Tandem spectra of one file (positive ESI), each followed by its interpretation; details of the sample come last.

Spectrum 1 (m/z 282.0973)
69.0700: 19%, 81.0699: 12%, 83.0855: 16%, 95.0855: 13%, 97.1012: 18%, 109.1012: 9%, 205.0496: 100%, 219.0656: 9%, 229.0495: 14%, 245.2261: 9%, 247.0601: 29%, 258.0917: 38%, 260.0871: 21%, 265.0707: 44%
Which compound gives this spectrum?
C13H16NO6+; most likely C13H12O6 as [M+NH4]+. No structure assigned. Estimated probability 0.91. RT = 159 s.
Annotated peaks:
69.0700 C5H9+
81.0699 C6H9+
83.0855 C6H11+
95.0855 C7H11+
97.1012 C7H13+
109.1012 C8H13+
205.0496 C11H9O4+ loss of C2H7NO2
219.0656 C12H11O4+ loss of CH5NO2
229.0495 C13H9O4+ loss of 2 H2O + NH3
247.0601 C13H11O5+ loss of H2O + NH3
265.0707 C13H13O6+ loss of NH3

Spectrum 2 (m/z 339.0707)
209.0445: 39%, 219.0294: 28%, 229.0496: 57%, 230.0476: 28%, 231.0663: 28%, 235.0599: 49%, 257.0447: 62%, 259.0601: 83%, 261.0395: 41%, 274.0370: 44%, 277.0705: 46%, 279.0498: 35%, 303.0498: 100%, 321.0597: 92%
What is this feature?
C15H15O9+; most likely C15H14O9 as [M+H]+. No structure assigned. Estimated probability 0.96. RT = 150 s.
Annotated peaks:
209.0445 C10H9O5+
219.0294 C11H7O5+
229.0496 C13H9O4+
235.0599 C12H11O5+
257.0447 C14H9O5+ loss of CH6O4
259.0601 C14H11O5+ loss of CH4O4
261.0395 C13H9O6+ loss of C2H6O3
277.0705 C14H13O6+ loss of CH2O3
279.0498 C13H11O7+ loss of C2H4O2
303.0498 C15H11O7+ loss of 2 H2O
321.0597 C15H13O8+ loss of H2O

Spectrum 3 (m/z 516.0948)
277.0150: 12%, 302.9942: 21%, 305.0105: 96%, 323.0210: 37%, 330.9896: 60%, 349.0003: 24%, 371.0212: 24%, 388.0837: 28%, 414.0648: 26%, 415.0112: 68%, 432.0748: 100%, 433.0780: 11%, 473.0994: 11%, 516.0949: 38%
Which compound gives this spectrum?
No confident match or formula. RT = 173 s

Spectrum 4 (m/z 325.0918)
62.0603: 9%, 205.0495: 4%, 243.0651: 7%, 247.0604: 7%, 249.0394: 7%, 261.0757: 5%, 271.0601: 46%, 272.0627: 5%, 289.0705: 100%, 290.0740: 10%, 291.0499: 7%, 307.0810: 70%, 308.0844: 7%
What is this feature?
C15H17O8+; most likely C15H16O8 as [M+H]+. No structure assigned. Estimated probability 0.95. RT = 152 s.
Annotated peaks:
243.0651 C14H11O4+ loss of CH6O4
247.0604 C13H11O5+ loss of C2H6O3
249.0394 C12H9O6+ loss of C3H8O2
261.0757 C14H13O5+ loss of CH2O2 + H2O
271.0601 C15H11O5+ loss of 3 H2O
289.0705 C15H13O6+ loss of 2 H2O
291.0499 C14H11O7+ loss of CH6O
307.0810 C15H15O7+ loss of H2O

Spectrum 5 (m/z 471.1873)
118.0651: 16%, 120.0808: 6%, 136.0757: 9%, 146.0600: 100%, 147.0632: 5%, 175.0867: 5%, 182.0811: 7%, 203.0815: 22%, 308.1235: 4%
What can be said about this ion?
C23H27N4O7+; most likely C23H26N4O7 as [M+H]+. No structure assigned. Likely class: Polypeptides. Estimated probability 0.96. RT = 151 s.
Annotated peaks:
118.0651 C8H8N+
120.0808 C8H10N+
136.0757 C8H10NO+
146.0600 C9H8NO+
175.0867 C10H11N2O+
182.0811 C9H12NO3+
203.0815 C11H11N2O2+

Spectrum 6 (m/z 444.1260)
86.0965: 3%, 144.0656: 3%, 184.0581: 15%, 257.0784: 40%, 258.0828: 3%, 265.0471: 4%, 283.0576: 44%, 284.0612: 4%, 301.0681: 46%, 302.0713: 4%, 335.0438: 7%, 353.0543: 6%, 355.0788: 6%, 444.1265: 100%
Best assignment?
C20H23NNaO9+; most likely C20H23NO9 as [M+Na]+. No structure assigned. Estimated probability 0.94. RT = 193 s.
Annotated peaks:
86.0965 C5H12N+
144.0656 C6H10NO3+
184.0581 C6H11NNaO4+
257.0784 C13H14NaO4+
265.0471 C14H10NaO4+
283.0576 C14H12NaO5+
301.0681 C14H14NaO6+
355.0788 C17H16NaO7+ loss of C3H7NO2
444.1265 C20H23NNaO9+ (precursor)

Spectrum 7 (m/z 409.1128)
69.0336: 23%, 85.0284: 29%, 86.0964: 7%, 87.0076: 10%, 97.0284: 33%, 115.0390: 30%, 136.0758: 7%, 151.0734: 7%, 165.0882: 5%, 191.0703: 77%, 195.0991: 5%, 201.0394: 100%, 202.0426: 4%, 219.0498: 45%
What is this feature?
C19H21O10+; most likely C19H20O10 as [M+H]+. No structure assigned. Estimated probability 0.98. RT = 195 s.
Annotated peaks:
69.0336 C4H5O+
85.0284 C4H5O2+
87.0076 C3H3O3+
97.0284 C5H5O2+
115.0390 C5H7O3+
191.0703 C11H11O3+
201.0394 C8H9O6+
219.0498 C8H11O7+

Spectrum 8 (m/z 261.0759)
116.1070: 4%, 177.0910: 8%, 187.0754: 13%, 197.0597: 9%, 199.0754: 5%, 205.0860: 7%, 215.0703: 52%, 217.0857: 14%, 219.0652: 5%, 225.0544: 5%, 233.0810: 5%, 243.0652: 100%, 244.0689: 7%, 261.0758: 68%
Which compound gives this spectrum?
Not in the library, but it fragments like (R)Semivioxanthin (COc1cc(O)c2c(O)c3c(cc2c1)CC(C)OC3=O) offset by -14.0157 = -CH2. (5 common, 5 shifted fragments) Formula C14H12O5, [M+H]+. Treat the relationship as a lead only. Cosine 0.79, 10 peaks. RT = 188 s.
Annotated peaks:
187.0754 C12H11O2+ loss of C2H2O3
197.0597 C13H9O2+ loss of CH2O2 + H2O
205.0860 C12H13O3+ loss of C2O2
215.0703 C13H11O3+ loss of CH2O2
225.0544 C14H9O3+ loss of 2 H2O
233.0810 C13H13O4+ loss of CO
243.0652 C14H11O4+ loss of H2O
261.0758 C14H13O5+ (precursor)

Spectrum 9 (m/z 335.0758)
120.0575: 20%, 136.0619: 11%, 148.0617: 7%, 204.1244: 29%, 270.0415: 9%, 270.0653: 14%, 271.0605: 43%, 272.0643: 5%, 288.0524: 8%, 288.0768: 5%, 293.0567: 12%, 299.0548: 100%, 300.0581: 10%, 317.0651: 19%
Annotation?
C16H15O8+; most likely C16H14O8 as [M+H]+. No structure assigned. Estimated probability 0.93. RT = 190 s.
Annotated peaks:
120.0575 C8H8O+•
271.0605 C15H11O5+ loss of CH2O2 + H2O
299.0548 C16H11O6+ loss of 2 H2O
317.0651 C16H13O7+ loss of H2O

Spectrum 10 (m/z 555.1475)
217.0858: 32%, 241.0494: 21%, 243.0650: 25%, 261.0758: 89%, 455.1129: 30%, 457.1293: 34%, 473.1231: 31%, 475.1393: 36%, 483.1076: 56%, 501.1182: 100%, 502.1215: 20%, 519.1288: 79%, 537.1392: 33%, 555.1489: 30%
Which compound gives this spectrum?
C28H27O12+; most likely C28H26O12 as [M+H]+. No structure assigned. Estimated probability 0.92. RT = 210 s.
Annotated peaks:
217.0858 C13H13O3+
241.0494 C14H9O4+
243.0650 C14H11O4+
261.0758 C14H13O5+
455.1129 C27H19O7+
457.1293 C27H21O7+ loss of CH6O5
473.1231 C27H21O8+ loss of CH6O4
475.1393 C27H23O8+ loss of CH4O4
483.1076 C28H19O8+ loss of H8O4
501.1182 C28H21O9+ loss of 3 H2O
519.1288 C28H23O10+ loss of 2 H2O
537.1392 C28H25O11+ loss of H2O
555.1489 C28H27O12+ (precursor)

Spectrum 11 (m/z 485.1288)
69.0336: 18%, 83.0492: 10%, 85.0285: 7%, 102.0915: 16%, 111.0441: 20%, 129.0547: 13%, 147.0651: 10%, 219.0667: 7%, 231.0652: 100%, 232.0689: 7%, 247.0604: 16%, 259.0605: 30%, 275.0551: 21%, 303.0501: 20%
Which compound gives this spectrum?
C21H25O13+; most likely C21H24O13 as [M+H]+. No structure assigned. Estimated probability 0.93. RT = 157 s.
Annotated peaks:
69.0336 C4H5O+
83.0492 C5H7O+
85.0285 C4H5O2+
111.0441 C6H7O2+
129.0547 C6H9O3+
147.0651 C6H11O4+
231.0652 C13H11O4+
247.0604 C13H11O5+
259.0605 C14H11O5+
275.0551 C14H11O6+
303.0501 C15H11O7+

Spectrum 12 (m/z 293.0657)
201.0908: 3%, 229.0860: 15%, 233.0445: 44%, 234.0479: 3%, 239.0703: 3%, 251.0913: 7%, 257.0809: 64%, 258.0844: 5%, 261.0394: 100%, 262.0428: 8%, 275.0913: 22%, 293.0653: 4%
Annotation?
C14H13O7+; most likely C14H12O7 as [M+H]+. No structure assigned. Estimated probability 0.91. RT = 178 s.
Annotated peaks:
233.0445 C12H9O5+ loss of C2H4O2
261.0394 C13H9O6+ loss of CH4O
293.0653 C14H13O7+ (precursor)

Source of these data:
Source: Alternaria
Instrument: Q Exactive
Study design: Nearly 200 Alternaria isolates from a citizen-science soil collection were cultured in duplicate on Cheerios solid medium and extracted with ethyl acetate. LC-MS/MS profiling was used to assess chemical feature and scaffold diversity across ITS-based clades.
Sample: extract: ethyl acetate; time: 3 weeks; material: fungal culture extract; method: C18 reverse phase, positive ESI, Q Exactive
Project: Chemical and Genetic Fungal Diversity
